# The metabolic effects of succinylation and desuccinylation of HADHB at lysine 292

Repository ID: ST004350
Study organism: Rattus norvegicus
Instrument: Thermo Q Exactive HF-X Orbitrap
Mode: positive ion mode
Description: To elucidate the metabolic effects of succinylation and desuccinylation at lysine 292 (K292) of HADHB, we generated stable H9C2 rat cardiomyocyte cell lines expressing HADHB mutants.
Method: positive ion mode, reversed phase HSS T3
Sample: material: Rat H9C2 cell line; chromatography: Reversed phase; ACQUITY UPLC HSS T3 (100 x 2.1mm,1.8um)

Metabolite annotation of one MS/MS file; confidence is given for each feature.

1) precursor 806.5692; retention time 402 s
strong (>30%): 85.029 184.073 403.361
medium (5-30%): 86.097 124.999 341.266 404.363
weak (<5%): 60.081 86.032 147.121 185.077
Level 3: PC 38:6 | C46H80NO8P | [M+H]+. Sum composition; the individual chains are not resolved.
Peak assignments: 60.081 C3H10N+ | 85.029 C4H5O2+ | 86.097 C5H12N+ | 124.999 C2H6O4P+ | 184.073 C5H15NO4P+

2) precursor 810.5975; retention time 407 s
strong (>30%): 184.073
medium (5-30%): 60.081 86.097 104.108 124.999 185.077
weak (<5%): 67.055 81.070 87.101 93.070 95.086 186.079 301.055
Fragments are those of a phosphatidylcholine. Mass fits PC 38:4, C46H84NO8P, as [M+H]+.
Peak assignments: 60.081 C3H10N+ | 86.097 C5H12N+ | 104.108 C5H14NO+ | 124.999 C2H6O4P+ | 184.073 C5H15NO4P+

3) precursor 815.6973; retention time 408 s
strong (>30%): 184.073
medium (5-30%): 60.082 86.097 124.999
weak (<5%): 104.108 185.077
[M+H]+ of SM 42:1;O2, C47H95N2O6P (rule-based lipid annotation). Only the total of carbons and double bonds is known.
Peak assignments: 60.082 C3H10N+ | 86.097 C5H12N+ | 124.999 C2H6O4P+ | 184.073 C5H15NO4P+

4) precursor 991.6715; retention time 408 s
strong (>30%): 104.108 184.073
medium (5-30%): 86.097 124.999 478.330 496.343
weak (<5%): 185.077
Ion formula C48H101N2O14P2+; adduct and structure open. Likely class: Glycerophospholipids. (p = 0.98).
Peak assignments: 86.097 C5H12N+ | 104.108 C5H14NO+ | 124.999 C2H6O4P+ | 184.073 C5H15NO4P+

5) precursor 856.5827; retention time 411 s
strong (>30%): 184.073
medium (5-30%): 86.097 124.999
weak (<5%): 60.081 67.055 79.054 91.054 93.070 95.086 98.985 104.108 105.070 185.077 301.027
Lipid: PC 42:9 (C50H82NO8P, [M+H]+). Sum composition; the individual chains are not resolved.
Peak assignments: 60.081 C3H10N+ | 86.097 C5H12N+ | 124.999 C2H6O4P+ | 184.073 C5H15NO4P+

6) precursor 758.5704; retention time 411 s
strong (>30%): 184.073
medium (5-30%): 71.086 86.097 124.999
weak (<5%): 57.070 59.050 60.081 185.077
[M+H]+ of PC 34:2, C42H80NO8P (rule-based lipid annotation).
Peak assignments: 57.070 C4H9+ | 60.081 C3H10N+ | 71.086 C5H11+ | 86.097 C5H12N+ | 124.999 C2H6O4P+ | 184.073 C5H15NO4P+

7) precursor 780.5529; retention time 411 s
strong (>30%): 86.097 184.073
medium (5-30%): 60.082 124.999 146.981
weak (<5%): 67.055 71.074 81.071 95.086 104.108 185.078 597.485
Ion formula C42H80NNaO8P+; adduct and structure open. Another ion of the same compound would help confirm this. (p = 0.94).
Peak assignments: 60.082 C3H10N+ | 86.097 C5H12N+ | 146.981 C2H5NaO4P+

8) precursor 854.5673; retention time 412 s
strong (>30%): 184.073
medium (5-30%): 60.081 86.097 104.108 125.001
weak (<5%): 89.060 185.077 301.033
Level 3: PC 42:10 | C50H80NO8P | [M+H]+. Only the total of carbons and double bonds is known.
Peak assignments: 60.081 C3H10N+ | 86.097 C5H12N+ | 104.108 C5H14NO+ | 125.001 C2H6O4P+ | 184.073 C5H15NO4P+
